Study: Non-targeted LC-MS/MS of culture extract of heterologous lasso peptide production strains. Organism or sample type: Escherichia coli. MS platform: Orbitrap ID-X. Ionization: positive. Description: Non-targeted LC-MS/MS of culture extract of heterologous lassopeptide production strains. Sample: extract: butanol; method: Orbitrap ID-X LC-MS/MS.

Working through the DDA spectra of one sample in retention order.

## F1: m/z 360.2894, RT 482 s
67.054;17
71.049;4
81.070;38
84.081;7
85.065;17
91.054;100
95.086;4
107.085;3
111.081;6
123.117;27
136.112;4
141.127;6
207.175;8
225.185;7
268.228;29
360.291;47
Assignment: Ion formula C23H38NO2+; adduct and structure open. Likely class: Benzene and substituted derivatives.
Peak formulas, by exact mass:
- 67.054 = C5H7+
- 81.070 = C6H9+
- 84.081 = C5H10N+
- 85.065 = C5H9O+
- 91.054 = C7H7+
- 95.086 = C7H11+
- 111.081 = C7H11O+
- 123.117 = C9H15+
- 136.112 = C9H14N+
- 141.127 = C9H17O+
- 207.175 = C14H23O+
- 225.185 = C14H25O2+
- 268.228 = C16H30NO2+ (C7H8 lost)
- 360.291 = precursor

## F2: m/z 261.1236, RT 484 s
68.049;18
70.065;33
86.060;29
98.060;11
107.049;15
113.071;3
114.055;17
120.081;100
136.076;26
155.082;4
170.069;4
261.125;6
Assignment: Ion C14H17N2O3+, likely [M+H]+ of C14H16N2O3; structure open. Likely class: Carboxylic acids and derivatives.
Peak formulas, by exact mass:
- 68.049 = C4H6N+
- 70.065 = C4H8N+
- 86.060 = C4H8NO+
- 98.060 = C5H8NO+
- 107.049 = C7H7O+
- 114.055 = C5H8NO2+
- 120.081 = C8H10N+
- 136.076 = C8H10NO+
- 261.125 = precursor
Ranked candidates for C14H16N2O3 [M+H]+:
- cyclo(Phe-4-Hyp), O=C1C(Cc2ccccc2)N=C(O)C2CC(O)CN12 (30%)
- cyclo(tyrosyl-prolyl), O=C1NC(Cc2ccc(O)cc2)C(=O)N2CCCC12 (27%)
- cyclo(-L-Phe-D-6-Hyp), O=C1C(Cc2ccccc2)N=C(O)C2(O)CCCN12 (9%)
- O=C1NC(Cc2ccccc2)C(=O)N2CCC(O)C12 (3%)
- other (31%)

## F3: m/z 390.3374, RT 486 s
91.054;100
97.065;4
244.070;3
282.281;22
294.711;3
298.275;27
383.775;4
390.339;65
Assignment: Ion formula C25H44NO2+; adduct and structure open.
Peak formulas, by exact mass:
- 91.054 = C7H7+
- 390.339 = precursor
Ranked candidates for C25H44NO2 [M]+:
- benzyl-bis(2-hydroxyethyl)-[(E)-tetradec-1-enyl]azanium, CCCCCCCCCCCCC=C[N+](CCO)(CCO)Cc1ccccc1 (16%)
- C[N+](C)(CCCCCCCCCCCCCCCC(=O)O)Cc1ccccc1 (in silico) (14%)
- other (70%)

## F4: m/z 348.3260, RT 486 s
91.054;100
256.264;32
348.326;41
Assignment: Ion C23H42NO+, likely [M]+ of C23H42NO; structure open. Likely class: Benzene and substituted derivatives.
Peak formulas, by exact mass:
- 91.054 = C7H7+
- 256.264 = C16H34NO+ (C7H8 lost)
- 348.326 = precursor
Ranked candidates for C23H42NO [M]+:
- CCCCCCCCCCCCC(O)C[N+](C)(C)Cc1ccccc1 (in silico) (16%)
- other (84%)

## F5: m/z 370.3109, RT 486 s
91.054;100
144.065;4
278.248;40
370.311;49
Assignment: Ion formula probably C25H40NO+.
Peak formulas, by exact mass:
- 91.054 = C7H7+
- 278.248 = C18H32NO+ (C7H8 lost)
- 370.311 = precursor
Ranked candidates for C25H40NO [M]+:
- C[N+](C)(CCCCCCCCCCCCc1ccco1)Cc1ccccc1 (in silico) (10%)
- other (90%)

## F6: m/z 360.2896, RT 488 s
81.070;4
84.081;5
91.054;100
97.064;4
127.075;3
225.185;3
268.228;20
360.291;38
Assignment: Ion formula C23H38NO2+; adduct and structure open. Likely class: Benzene and substituted derivatives.
Peak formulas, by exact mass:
- 84.081 = C5H10N+
- 91.054 = C7H7+
- 360.291 = precursor

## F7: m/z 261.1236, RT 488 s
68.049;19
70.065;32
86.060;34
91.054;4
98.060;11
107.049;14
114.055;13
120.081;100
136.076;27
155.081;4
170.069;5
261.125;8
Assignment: Ion C14H17N2O3+, likely [M+H]+ of C14H16N2O3; structure open. Likely class: Carboxylic acids and derivatives.
Peak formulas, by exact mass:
- 68.049 = C4H6N+
- 70.065 = C4H8N+
- 86.060 = C4H8NO+
- 91.054 = C7H7+
- 98.060 = C5H8NO+
- 107.049 = C7H7O+
- 114.055 = C5H8NO2+
- 120.081 = C8H10N+
- 136.076 = C8H10NO+
- 261.125 = precursor
Ranked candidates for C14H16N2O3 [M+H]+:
- cyclo(Phe-4-Hyp), O=C1C(Cc2ccccc2)N=C(O)C2CC(O)CN12 (30%)
- cyclo(tyrosyl-prolyl), O=C1NC(Cc2ccc(O)cc2)C(=O)N2CCCC12 (27%)
- cyclo(-L-Phe-D-6-Hyp), O=C1C(Cc2ccccc2)N=C(O)C2(O)CCCN12 (9%)
- O=C1NC(Cc2ccccc2)C(=O)N2CCC(O)C12 (3%)
- other (31%)

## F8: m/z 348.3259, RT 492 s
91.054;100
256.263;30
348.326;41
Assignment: Ion C23H42NO+, likely [M]+ of C23H42NO; structure open. Likely class: Benzene and substituted derivatives.
Peak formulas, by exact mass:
- 91.054 = C7H7+
- 256.263 = C16H34NO+ (C7H8 lost)
- 348.326 = precursor
Ranked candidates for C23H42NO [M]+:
- CCCCCCCCCCCCC(O)C[N+](C)(C)Cc1ccccc1 (in silico) (16%)
- other (84%)

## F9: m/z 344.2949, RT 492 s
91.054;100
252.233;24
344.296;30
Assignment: Ion formula C23H38NO+; adduct and structure open.
Peak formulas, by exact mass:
- 91.054 = C7H7+
- 252.233 = C16H30NO+ (C7H8 lost)
- 344.296 = precursor

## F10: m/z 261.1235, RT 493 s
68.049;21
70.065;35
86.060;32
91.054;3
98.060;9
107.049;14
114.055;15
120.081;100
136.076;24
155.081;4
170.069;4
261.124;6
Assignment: Ion C14H17N2O3+, likely [M+H]+ of C14H16N2O3; structure open. Likely class: Carboxylic acids and derivatives.
Peak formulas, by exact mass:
- 68.049 = C4H6N+
- 70.065 = C4H8N+
- 86.060 = C4H8NO+
- 98.060 = C5H8NO+
- 107.049 = C7H7O+
- 114.055 = C5H8NO2+
- 120.081 = C8H10N+
- 136.076 = C8H10NO+
- 261.124 = precursor
Ranked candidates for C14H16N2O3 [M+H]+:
- cyclo(Phe-4-Hyp), O=C1C(Cc2ccccc2)N=C(O)C2CC(O)CN12 (30%)
- cyclo(tyrosyl-prolyl), O=C1NC(Cc2ccc(O)cc2)C(=O)N2CCCC12 (27%)
- cyclo(-L-Phe-D-6-Hyp), O=C1C(Cc2ccccc2)N=C(O)C2(O)CCCN12 (9%)
- O=C1NC(Cc2ccccc2)C(=O)N2CCC(O)C12 (3%)
- other (31%)

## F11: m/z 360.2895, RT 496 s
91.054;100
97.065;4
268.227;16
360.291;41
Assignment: Ion formula C23H38NO2+; adduct and structure open. Likely class: Benzene and substituted derivatives.
Peak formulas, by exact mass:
- 91.054 = C7H7+
- 97.065 = C6H9O+
- 268.227 = C16H30NO2+ (C7H8 lost)
- 360.291 = precursor

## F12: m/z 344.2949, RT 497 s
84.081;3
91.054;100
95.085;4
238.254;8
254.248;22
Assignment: Ion formula probably C23H38NO+.
Peak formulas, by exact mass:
- 91.054 = C7H7+
- 95.085 = C7H11+
- 254.248 = C16H32NO+ (C7H6 lost)
